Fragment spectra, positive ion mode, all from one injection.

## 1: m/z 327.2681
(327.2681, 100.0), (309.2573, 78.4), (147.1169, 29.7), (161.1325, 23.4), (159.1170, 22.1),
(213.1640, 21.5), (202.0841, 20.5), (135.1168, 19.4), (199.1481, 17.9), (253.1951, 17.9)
The ion is C23H35O+. Class: Steroids and steroid derivatives. Retention 271 s.
Annotated peaks: 327.2681 C23H35O+ precursor; 309.2573 C23H33+ (loss of H2O); 253.1951 C19H25+ (loss of C4H10O); 213.1640 C16H21+; 199.1481 C15H19+; 161.1325 C12H17+; 159.1170 C12H15+; 147.1169 C11H15+; 135.1168 C10H15+
Structure candidates for C23H34O [M+H]+, most likely first: C=C1C=CCC23CCC4C(CCC5CC(O)CCC54C)C2CCC13, p=0.07; C#CC(C)C1CCC2C3CC=C4CC(O)CCC4(C)C3CCC12C, p=0.06; CC1CC(O)CC2CCC3=C4CCC5CCCCC5C4=CCC3C12, p=0.03; not listed, p=0.84

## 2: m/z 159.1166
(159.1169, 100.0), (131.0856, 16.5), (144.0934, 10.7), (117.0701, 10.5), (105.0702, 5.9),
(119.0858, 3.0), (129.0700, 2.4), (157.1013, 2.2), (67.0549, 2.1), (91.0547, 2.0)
The ion is C12H15+. Retention 271 s.
Annotated peaks: 159.1169 C12H15+ precursor; 144.0934 C11H12+•; 131.0856 C10H11+ (loss of C2H4); 129.0700 C10H9+ (loss of C2H6); 119.0858 C9H11+ (loss of C3H4); 117.0701 C9H9+ (loss of C3H6); 105.0702 C8H9+ (loss of C4H6); 91.0547 C7H7+ (loss of C5H8); 67.0549 C5H7+ (loss of C7H8)

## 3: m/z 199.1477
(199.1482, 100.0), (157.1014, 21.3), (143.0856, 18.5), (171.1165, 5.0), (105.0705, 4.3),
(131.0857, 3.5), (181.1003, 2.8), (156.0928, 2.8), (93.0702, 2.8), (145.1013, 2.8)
The ion is C15H19+. Retention 273 s.
Annotated peaks: 199.1482 C15H19+ precursor; 171.1165 C13H15+ (loss of C2H4); 157.1014 C12H13+ (loss of C3H6); 156.0928 C12H12+•; 145.1013 C11H13+ (loss of C4H6); 143.0856 C11H11+ (loss of C4H8); 131.0857 C10H11+ (loss of C5H8); 105.0705 C8H9+ (loss of C7H10); 93.0702 C7H9+

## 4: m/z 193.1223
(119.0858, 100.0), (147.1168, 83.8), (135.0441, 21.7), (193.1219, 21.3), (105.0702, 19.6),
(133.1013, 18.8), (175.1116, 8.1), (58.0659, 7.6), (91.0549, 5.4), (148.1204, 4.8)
The ion is C12H17O2+. Retention 274 s.
Annotated peaks: 193.1219 C12H17O2+ precursor; 175.1116 C12H15O+ (loss of H2O); 147.1168 C11H15+ (loss of CH2O2); 135.0441 C8H7O2+ (loss of C4H10); 133.1013 C10H13+ (loss of C2H4O2); 119.0858 C9H11+ (loss of C3H6O2); 105.0702 C8H9+ (loss of C4H8O2); 91.0549 C7H7+

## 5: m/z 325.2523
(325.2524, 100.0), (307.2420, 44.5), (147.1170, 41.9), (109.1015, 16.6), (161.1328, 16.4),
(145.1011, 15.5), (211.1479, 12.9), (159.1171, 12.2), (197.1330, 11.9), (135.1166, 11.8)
The ion is C23H33O+. Retention 275 s.
Annotated peaks: 325.2524 C23H33O+ precursor; 307.2420 C23H31+ (loss of H2O); 211.1479 C16H19+; 197.1330 C15H17+; 161.1328 C12H17+; 159.1171 C12H15+; 147.1170 C11H15+; 145.1011 C11H13+; 135.1166 C10H15+; 109.1015 C8H13+
Structure candidates, most likely first: CC12CCC(O)CC1=CCC1C2CCC2(C)C1CC1CCCC(=O)C12 as [M+H-H2O]+, p=0.06; CC12CCC(O)CC1CCC1C2CCC23CC4CC4C(=O)C2CCC13 as [M+H-H2O]+, p=0.05; CC12CCC3C(C(=O)CC4CC(O)CCC43C)C1CCC2CCCC=O as [M+H-2H2O]+, p=0.03; not listed, p=0.86

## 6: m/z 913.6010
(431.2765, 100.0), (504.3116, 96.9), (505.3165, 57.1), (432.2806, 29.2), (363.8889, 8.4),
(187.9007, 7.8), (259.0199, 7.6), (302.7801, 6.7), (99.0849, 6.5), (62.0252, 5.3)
No annotation. Retention 281 s.

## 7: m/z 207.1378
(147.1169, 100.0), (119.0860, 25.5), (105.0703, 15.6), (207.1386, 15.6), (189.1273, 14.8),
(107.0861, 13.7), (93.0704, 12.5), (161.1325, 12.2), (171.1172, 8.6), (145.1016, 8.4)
The ion is C13H19O2+. Retention 283 s.
Annotated peaks: 207.1386 C13H19O2+ precursor; 189.1273 C13H17O+ (loss of H2O); 171.1172 C13H15+ (loss of 2 H2O); 161.1325 C12H17+ (loss of CH2O2); 147.1169 C11H15+ (loss of C2H4O2); 145.1016 C11H13+ (loss of C2H6O2); 119.0860 C9H11+ (loss of C4H8O2); 107.0861 C8H11+; 105.0703 C8H9+; 93.0704 C7H9+

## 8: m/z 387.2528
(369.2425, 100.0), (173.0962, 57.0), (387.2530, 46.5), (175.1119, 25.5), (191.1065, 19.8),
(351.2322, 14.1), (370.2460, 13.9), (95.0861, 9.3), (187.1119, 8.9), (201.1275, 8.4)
Level 3: related to the [M+H-2H2O]+ ion of Muricholic acid, CC(CCC(=O)O)C1CCC2C3C(O)C(O)C4CC(O)CCC4(C)C3CCC12C, with +O -H2 (+13.9793 Da). 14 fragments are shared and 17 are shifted. Ion formula C24H35O4+. Reads as CH2 oxidized to a carbonyl. The scaffold is a hypothesis. Retention 286 s.
Annotated peaks: 387.2530 C24H35O4+ precursor; 369.2425 C24H33O3+ (loss of H2O); 351.2322 C24H31O2+ (loss of 2 H2O); 201.1275 C14H17O+; 191.1065 C12H15O2+; 187.1119 C13H15O+; 175.1119 C12H15O+; 173.0962 C12H13O+; 95.0861 C7H11+

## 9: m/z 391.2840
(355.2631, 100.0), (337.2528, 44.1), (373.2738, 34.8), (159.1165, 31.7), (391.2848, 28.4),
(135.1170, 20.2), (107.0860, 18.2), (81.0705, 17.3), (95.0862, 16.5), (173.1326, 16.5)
Ion C24H39O4+, likely [M+H]+ of C24H38O4; structure open. Class: Steroids and steroid derivatives. Retention 290 s.
Annotated peaks: 391.2848 C24H39O4+ precursor; 373.2738 C24H37O3+ (loss of H2O); 355.2631 C24H35O2+ (loss of 2 H2O); 337.2528 C24H33O+ (loss of 3 H2O); 173.1326 C13H17+; 159.1165 C12H15+; 135.1170 C10H15+; 107.0860 C8H11+; 95.0862 C7H11+; 81.0705 C6H9+
Structure candidates for C24H38O4 [M+H]+, most likely first: CC(CCC(=O)O)C1CCC2C3CC(=O)C4CC(O)CCC4(C)C3CCC12C, p=0.09; 3beta,7beta-Dihydroxychol-5-en-24-oic Acid, CC(CCC(=O)O)C1CCC2C3C(O)C=C4CC(O)CCC4(C)C3CCC12C, p=0.05; not listed, p=0.86

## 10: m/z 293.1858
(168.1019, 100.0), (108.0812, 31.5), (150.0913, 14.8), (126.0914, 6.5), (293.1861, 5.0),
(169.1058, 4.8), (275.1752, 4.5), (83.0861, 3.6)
The ion is C16H25N2O3+. Retention 292 s.
Annotated peaks: 293.1861 C16H25N2O3+ precursor; 275.1752 C16H23N2O2+ (loss of H2O); 168.1019 C9H14NO2+; 150.0913 C9H12NO+; 126.0914 C7H12NO+; 108.0812 C7H10N+

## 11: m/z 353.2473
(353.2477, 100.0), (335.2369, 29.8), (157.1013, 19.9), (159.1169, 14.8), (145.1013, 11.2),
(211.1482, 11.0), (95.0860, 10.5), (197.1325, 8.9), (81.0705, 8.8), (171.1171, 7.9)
The ion is C24H33O2+. Class: Steroids and steroid derivatives. Retention 293 s.
Annotated peaks: 353.2477 C24H33O2+ precursor; 335.2369 C24H31O+ (loss of H2O); 211.1482 C16H19+; 197.1325 C15H17+; 171.1171 C13H15+; 159.1169 C12H15+; 157.1013 C12H13+; 145.1013 C11H13+; 95.0860 C7H11+; 81.0705 C6H9+

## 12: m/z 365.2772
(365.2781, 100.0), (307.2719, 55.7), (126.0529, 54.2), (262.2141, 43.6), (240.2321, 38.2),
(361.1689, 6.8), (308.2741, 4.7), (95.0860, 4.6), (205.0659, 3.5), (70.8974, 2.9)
Lauramidopropyl betaine, CCCCCCCCCCCC(=O)NCCC[N+](C)(C)CC(=O)[O-] or a close isomer (C19H38N2O3, [M+Na]+). Class: Carboxylic acids and derivatives. Retention 295 s.
Annotated peaks: 365.2781 C19H38N2NaO3+ precursor; 307.2719 C17H36N2NaO+ (loss of C2H2O2); 262.2141 C15H29NNaO+; 240.2321 C15H30NO+; 126.0529 C4H9NNaO2+; 95.0860 C7H11+
Structure candidates for C19H38N2O3 [M+Na]+, most likely first: Lauramidopropyl betaine, CCCCCCCCCCCC(=O)NCCC[N+](C)(C)CC(=O)[O-], p=0.94; not listed, p=0.06

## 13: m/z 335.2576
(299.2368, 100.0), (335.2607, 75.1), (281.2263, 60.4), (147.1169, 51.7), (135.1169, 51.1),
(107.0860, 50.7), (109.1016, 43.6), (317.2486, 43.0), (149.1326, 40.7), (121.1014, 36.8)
Level 3: C21H34O3 | [M+H]+ | 11-Keto-pregnanediol or isomer | CC(O)C1CCC2C3CCC4CC(O)CCC4(C)C3C(=O)CC12C. Compound class: Lipids and lipid-like molecules > Steroids and steroid derivatives. Retention 296 s.
Annotated peaks: 335.2607 C21H35O3+ precursor; 317.2486 C21H33O2+ (loss of H2O); 299.2368 C21H31O+ (loss of 2 H2O); 281.2263 C21H29+ (loss of 3 H2O); 149.1326 C11H17+; 147.1169 C11H15+; 135.1169 C10H15+; 121.1014 C9H13+; 109.1016 C8H13+; 107.0860 C8H11+

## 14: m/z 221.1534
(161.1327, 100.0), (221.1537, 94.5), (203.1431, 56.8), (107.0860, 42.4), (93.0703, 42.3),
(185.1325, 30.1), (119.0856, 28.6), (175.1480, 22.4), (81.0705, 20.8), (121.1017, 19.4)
The ion is C14H21O2+. Retention 297 s.
Annotated peaks: 221.1537 C14H21O2+ precursor; 203.1431 C14H19O+ (loss of H2O); 185.1325 C14H17+ (loss of 2 H2O); 175.1480 C13H19+ (loss of CH2O2); 161.1327 C12H17+ (loss of C2H4O2); 121.1017 C9H13+; 119.0856 C9H11+; 107.0860 C8H11+; 93.0703 C7H9+; 81.0705 C6H9+

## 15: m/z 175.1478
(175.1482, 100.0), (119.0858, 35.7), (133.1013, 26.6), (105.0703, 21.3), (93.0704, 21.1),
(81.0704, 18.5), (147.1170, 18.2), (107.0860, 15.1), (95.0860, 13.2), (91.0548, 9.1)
The ion is C13H19+. Retention 299 s.
Annotated peaks: 175.1482 C13H19+ precursor; 147.1170 C11H15+ (loss of C2H4); 133.1013 C10H13+ (loss of C3H6); 119.0858 C9H11+ (loss of C4H8); 107.0860 C8H11+ (loss of C5H8); 105.0703 C8H9+ (loss of C5H10); 95.0860 C7H11+ (loss of C6H8); 93.0704 C7H9+ (loss of C6H10); 91.0548 C7H7+ (loss of C6H12); 81.0704 C6H9+ (loss of C7H10)

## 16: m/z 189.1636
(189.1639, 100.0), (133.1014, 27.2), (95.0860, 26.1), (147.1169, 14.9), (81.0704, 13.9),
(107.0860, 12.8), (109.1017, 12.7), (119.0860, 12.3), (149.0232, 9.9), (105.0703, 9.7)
The ion is C14H21+. Retention 303 s.
Annotated peaks: 189.1639 C14H21+ precursor; 147.1169 C11H15+ (loss of C3H6); 133.1014 C10H13+ (loss of C4H8); 119.0860 C9H11+ (loss of C5H10); 109.1017 C8H13+ (loss of C6H8); 107.0860 C8H11+ (loss of C6H10); 105.0703 C8H9+ (loss of C6H12); 95.0860 C7H11+ (loss of C7H10); 81.0704 C6H9+

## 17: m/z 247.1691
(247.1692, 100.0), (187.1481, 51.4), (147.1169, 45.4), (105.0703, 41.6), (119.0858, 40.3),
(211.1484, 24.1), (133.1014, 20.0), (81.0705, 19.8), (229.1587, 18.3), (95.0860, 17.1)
The ion is C16H23O2+. Retention 304 s.
Annotated peaks: 247.1692 C16H23O2+ precursor; 229.1587 C16H21O+ (loss of H2O); 211.1484 C16H19+ (loss of 2 H2O); 187.1481 C14H19+ (loss of C2H4O2); 147.1169 C11H15+; 133.1014 C10H13+; 119.0858 C9H11+; 105.0703 C8H9+; 95.0860 C7H11+; 81.0705 C6H9+

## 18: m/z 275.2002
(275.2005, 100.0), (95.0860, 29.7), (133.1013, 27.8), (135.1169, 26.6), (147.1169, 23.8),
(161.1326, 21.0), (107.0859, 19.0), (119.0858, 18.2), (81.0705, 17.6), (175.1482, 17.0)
The ion is C18H27O2+. Retention 306 s.
Annotated peaks: 275.2005 C18H27O2+ precursor; 175.1482 C13H19+; 161.1326 C12H17+; 147.1169 C11H15+; 135.1169 C10H15+; 133.1013 C10H13+; 119.0858 C9H11+; 107.0859 C8H11+; 95.0860 C7H11+; 81.0705 C6H9+

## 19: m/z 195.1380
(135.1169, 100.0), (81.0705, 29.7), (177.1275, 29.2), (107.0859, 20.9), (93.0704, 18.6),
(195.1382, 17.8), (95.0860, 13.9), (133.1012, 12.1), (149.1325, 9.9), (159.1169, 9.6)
The ion is C12H19O2+. Class: Lactones. Retention 306 s.
Annotated peaks: 195.1382 C12H19O2+ precursor; 177.1275 C12H17O+ (loss of H2O); 159.1169 C12H15+ (loss of 2 H2O); 149.1325 C11H17+ (loss of CH2O2); 135.1169 C10H15+ (loss of C2H4O2); 133.1012 C10H13+ (loss of C2H6O2); 107.0859 C8H11+ (loss of C4H8O2); 95.0860 C7H11+; 93.0704 C7H9+; 81.0705 C6H9+

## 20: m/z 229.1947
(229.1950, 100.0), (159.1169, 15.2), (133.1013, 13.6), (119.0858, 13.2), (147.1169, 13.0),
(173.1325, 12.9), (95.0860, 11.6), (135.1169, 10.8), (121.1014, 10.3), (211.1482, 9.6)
The ion is C17H25+. Retention 306 s.
Annotated peaks: 229.1950 C17H25+ precursor; 173.1325 C13H17+ (loss of C4H8); 159.1169 C12H15+ (loss of C5H10); 147.1169 C11H15+ (loss of C6H10); 135.1169 C10H15+ (loss of C7H10); 133.1013 C10H13+ (loss of C7H12); 121.1014 C9H13+; 119.0858 C9H11+; 95.0860 C7H11+

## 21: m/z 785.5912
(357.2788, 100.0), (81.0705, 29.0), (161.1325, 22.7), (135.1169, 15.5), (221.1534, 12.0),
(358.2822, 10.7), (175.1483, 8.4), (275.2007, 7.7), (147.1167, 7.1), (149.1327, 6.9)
The ion is C48H81O8+. Class: Steroids and steroid derivatives. Retention 307 s.
Annotated peaks: 357.2788 C24H37O2+; 275.2007 C18H27O2+; 221.1534 C14H21O2+; 175.1483 C13H19+; 161.1325 C12H17+; 149.1327 C11H17+; 147.1167 C11H15+; 135.1169 C10H15+; 81.0705 C6H9+
Structure candidates for C24H40O4 [2M+H]+, most likely first: Hyodeoxycholic acid, CC(CCC(=O)O)C1CCC2C3CC(O)C4CC(O)CCC4(C)C3CCC12C, p=0.30; ChenoDeoxyCholic acid, CC(CCC(=O)O)C1CCC2C3C(O)CC4CC(O)CCC4(C)C3CCC12C, p=0.12; CC(CCC(=O)O)C1CCC2C3CCC4CC(O)CCC4(C)C3C(O)CC12C, p=0.04; not listed, p=0.54

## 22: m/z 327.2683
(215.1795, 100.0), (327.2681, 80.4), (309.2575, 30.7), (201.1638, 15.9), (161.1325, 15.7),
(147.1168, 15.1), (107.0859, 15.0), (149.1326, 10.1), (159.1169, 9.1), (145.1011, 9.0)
The ion is C23H35O+. Class: Steroids and steroid derivatives. Retention 308 s.
Annotated peaks: 327.2681 C23H35O+ precursor; 309.2575 C23H33+ (loss of H2O); 215.1795 C16H23+; 201.1638 C15H21+; 161.1325 C12H17+; 159.1169 C12H15+; 149.1326 C11H17+; 147.1168 C11H15+; 145.1011 C11H13+; 107.0859 C8H11+
Structure candidates for C23H34O [M+H]+, most likely first: C=C1C=CCC23CCC4C(CCC5CC(O)CCC54C)C2CCC13, p=0.07; C#CC(C)C1CCC2C3CC=C4CC(O)CCC4(C)C3CCC12C, p=0.06; CC1CC(O)CC2CCC3=C4CCC5CCCCC5C4=CCC3C12, p=0.03; not listed, p=0.84

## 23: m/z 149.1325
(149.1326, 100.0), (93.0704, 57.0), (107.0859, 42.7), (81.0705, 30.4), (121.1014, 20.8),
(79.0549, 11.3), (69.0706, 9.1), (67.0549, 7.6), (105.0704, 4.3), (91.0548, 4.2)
The ion is C11H17+. Retention 308 s.
Annotated peaks: 149.1326 C11H17+ precursor; 121.1014 C9H13+ (loss of C2H4); 107.0859 C8H11+ (loss of C3H6); 105.0704 C8H9+ (loss of C3H8); 93.0704 C7H9+ (loss of C4H8); 91.0548 C7H7+ (loss of C4H10); 81.0705 C6H9+ (loss of C5H8); 79.0549 C6H7+ (loss of C5H10); 69.0706 C5H9+ (loss of C6H8); 67.0549 C5H7+ (loss of C6H10)

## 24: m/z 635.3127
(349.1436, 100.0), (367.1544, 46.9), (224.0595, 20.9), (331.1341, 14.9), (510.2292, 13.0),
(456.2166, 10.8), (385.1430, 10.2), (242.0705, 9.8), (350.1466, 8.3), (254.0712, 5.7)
Unassigned. Retention 310 s.

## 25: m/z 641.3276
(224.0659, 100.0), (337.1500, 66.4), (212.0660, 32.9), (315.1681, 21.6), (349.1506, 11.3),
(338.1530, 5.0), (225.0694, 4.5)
Unknown. Retention 310 s.

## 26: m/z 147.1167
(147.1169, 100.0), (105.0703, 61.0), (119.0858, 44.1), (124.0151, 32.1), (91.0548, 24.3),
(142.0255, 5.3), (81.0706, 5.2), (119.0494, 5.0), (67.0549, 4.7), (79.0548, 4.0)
The ion is C11H15+. Retention 312 s.
Annotated peaks: 147.1169 C11H15+ precursor; 119.0858 C9H11+ (loss of C2H4); 105.0703 C8H9+ (loss of C3H6); 91.0548 C7H7+ (loss of C4H8); 81.0706 C6H9+ (loss of C5H6); 79.0548 C6H7+ (loss of C5H8); 67.0549 C5H7+ (loss of C6H8)

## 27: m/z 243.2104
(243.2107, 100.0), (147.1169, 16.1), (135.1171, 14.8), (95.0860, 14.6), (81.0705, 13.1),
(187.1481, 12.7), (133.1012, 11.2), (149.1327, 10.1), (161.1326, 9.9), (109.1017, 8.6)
The ion is C18H27+. Retention 312 s.
Annotated peaks: 243.2107 C18H27+ precursor; 187.1481 C14H19+ (loss of C4H8); 161.1326 C12H17+ (loss of C6H10); 149.1327 C11H17+ (loss of C7H10); 147.1169 C11H15+ (loss of C7H12); 135.1171 C10H15+; 133.1012 C10H13+; 109.1017 C8H13+; 95.0860 C7H11+; 81.0705 C6H9+

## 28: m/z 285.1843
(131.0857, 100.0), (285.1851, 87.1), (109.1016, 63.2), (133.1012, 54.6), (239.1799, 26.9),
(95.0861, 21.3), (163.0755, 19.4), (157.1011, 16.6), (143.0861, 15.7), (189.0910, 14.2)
The ion is C19H25O2+. Retention 312 s.
Annotated peaks: 285.1851 C19H25O2+ precursor; 239.1799 C18H23+ (loss of CH2O2); 189.0910 C12H13O2+ (loss of C7H12); 163.0755 C10H11O2+; 157.1011 C12H13+; 143.0861 C11H11+; 133.1012 C10H13+; 131.0857 C10H11+; 109.1016 C8H13+; 95.0861 C7H11+

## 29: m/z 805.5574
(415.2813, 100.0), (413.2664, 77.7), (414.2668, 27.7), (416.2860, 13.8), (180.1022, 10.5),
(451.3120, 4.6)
No annotation. Retention 313 s.

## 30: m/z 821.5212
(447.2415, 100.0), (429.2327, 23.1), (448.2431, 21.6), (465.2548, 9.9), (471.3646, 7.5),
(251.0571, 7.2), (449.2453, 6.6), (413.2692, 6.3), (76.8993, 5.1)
No annotation. Retention 314 s.

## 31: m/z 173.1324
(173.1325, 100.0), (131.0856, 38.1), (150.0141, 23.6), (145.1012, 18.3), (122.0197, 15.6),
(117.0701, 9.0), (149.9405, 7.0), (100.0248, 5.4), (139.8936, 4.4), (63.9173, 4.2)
The ion is C13H17+. Retention 318 s.
Annotated peaks: 173.1325 C13H17+ precursor; 145.1012 C11H13+ (loss of C2H4); 131.0856 C10H11+ (loss of C3H6); 117.0701 C9H9+ (loss of C4H8)
Structure candidates for C13H18O [M+H-H2O]+, most likely first: 1,4,4-trimethyl-2,3-dihydronaphthalen-1-ol, CC1(C)CCC(C)(O)c2ccccc21, p=0.08; 2-(5,6,7,8-tetrahydronaphthalen-2-yl)propan-2-ol, CC(C)(O)c1ccc2c(c1)CCCC2, p=0.04; 2-(5,6,7,8-tetrahydronaphthalen-1-yl)propan-2-ol, CC(C)(O)c1cccc2c1CCCC2, p=0.03; not listed, p=0.85

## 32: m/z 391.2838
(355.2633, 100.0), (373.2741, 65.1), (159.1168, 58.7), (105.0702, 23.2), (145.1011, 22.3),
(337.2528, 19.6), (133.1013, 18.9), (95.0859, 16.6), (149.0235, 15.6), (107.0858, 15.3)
The ion is C24H39O4+. Class: Steroids and steroid derivatives. Retention 321 s.
Annotated peaks: 373.2741 C24H37O3+ (loss of H2O); 355.2633 C24H35O2+ (loss of 2 H2O); 337.2528 C24H33O+ (loss of 3 H2O); 159.1168 C12H15+; 149.0235 C8H5O3+; 145.1011 C11H13+; 133.1013 C10H13+; 107.0858 C8H11+; 105.0702 C8H9+; 95.0859 C7H11+

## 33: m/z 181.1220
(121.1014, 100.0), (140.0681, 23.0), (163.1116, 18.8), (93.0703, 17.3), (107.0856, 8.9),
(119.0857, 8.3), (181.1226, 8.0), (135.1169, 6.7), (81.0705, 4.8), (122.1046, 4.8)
The ion is C11H17O2+. Retention 322 s.
Annotated peaks: 181.1226 C11H17O2+ precursor; 163.1116 C11H15O+ (loss of H2O); 135.1169 C10H15+ (loss of CH2O2); 121.1014 C9H13+ (loss of C2H4O2); 119.0857 C9H11+ (loss of C2H6O2); 107.0856 C8H11+ (loss of C3H6O2); 93.0703 C7H9+ (loss of C4H8O2); 81.0705 C6H9+

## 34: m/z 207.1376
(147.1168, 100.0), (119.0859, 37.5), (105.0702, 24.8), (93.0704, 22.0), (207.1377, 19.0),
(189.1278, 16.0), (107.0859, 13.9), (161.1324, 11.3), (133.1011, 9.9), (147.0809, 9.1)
The ion is C13H19O2+. Retention 322 s.
Annotated peaks: 207.1377 C13H19O2+ precursor; 189.1278 C13H17O+ (loss of H2O); 161.1324 C12H17+ (loss of CH2O2); 147.1168 C11H15+ (loss of C2H4O2); 147.0809 C10H11O+ (loss of C3H8O); 133.1011 C10H13+ (loss of C3H6O2); 119.0859 C9H11+ (loss of C4H8O2); 107.0859 C8H11+; 105.0702 C8H9+; 93.0704 C7H9+

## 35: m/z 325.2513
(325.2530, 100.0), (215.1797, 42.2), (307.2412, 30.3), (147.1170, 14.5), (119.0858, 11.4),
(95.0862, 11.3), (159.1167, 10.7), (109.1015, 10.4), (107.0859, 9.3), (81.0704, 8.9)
The ion is C23H33O+. Retention 322 s.
Annotated peaks: 325.2530 C23H33O+ precursor; 215.1797 C16H23+; 159.1167 C12H15+; 147.1170 C11H15+; 119.0858 C9H11+; 109.1015 C8H13+; 107.0859 C8H11+; 95.0862 C7H11+; 81.0704 C6H9+

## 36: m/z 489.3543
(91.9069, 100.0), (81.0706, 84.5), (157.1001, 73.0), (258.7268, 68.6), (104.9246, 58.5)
Not annotated. Retention 323 s.

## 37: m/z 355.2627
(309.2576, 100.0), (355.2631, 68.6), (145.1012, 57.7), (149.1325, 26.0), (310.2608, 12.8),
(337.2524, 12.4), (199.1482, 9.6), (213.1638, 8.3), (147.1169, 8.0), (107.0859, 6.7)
The ion is C24H35O2+. Class: Steroids and steroid derivatives. Possibly formed in the source. Retention 324 s.
Annotated peaks: 355.2631 C24H35O2+ precursor; 337.2524 C24H33O+ (loss of H2O); 309.2576 C23H33+ (loss of CH2O2); 213.1638 C16H21+; 199.1482 C15H19+; 149.1325 C11H17+; 147.1169 C11H15+; 145.1012 C11H13+; 107.0859 C8H11+

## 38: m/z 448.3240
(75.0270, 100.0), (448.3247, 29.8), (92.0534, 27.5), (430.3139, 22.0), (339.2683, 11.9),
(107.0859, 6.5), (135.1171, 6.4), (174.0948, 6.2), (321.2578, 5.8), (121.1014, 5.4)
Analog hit: Met-HDCA | CSCCC(NC(=O)CCC(C)C1CCC2C3CC(O)C4CC(O)CCC4(C)C3CCC12C)C(=O)O | [M+H-H2O]+ | delta -58.0055 | -C2H2O2. 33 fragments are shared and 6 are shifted. Ion formula C27H46NO2S+. The formula is firmer than the structure. Retention 327 s.
Annotated peaks: 448.3247 C27H46NO2S+ precursor; 430.3139 C27H44NOS+ (loss of H2O); 339.2683 C24H35O+; 321.2578 C24H33+; 174.0948 C8H16NOS+; 135.1171 C10H15+; 121.1014 C9H13+; 107.0859 C8H11+; 92.0534 C3H10NS+; 75.0270 C3H7S+

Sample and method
Sample origin: Rattus norvegicus
MS platform: Q Exactive
Preparation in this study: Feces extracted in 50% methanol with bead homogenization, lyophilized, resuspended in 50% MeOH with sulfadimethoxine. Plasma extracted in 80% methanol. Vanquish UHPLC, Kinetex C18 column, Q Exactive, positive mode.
Sample metadata: extract: methanol-water methanol-water (1:1); time: time point 4; sleep: sleep deprivation; strain: Sprague Dawley; method: C18 reverse phase, positive mode, Q Exactive; treatment: prebiotic diet (GOS and polydextrose); latitude and longitude as deposited: 42.06 N, 87.67 W; material: feces
Study: ONR Primary - Stool and Plasma
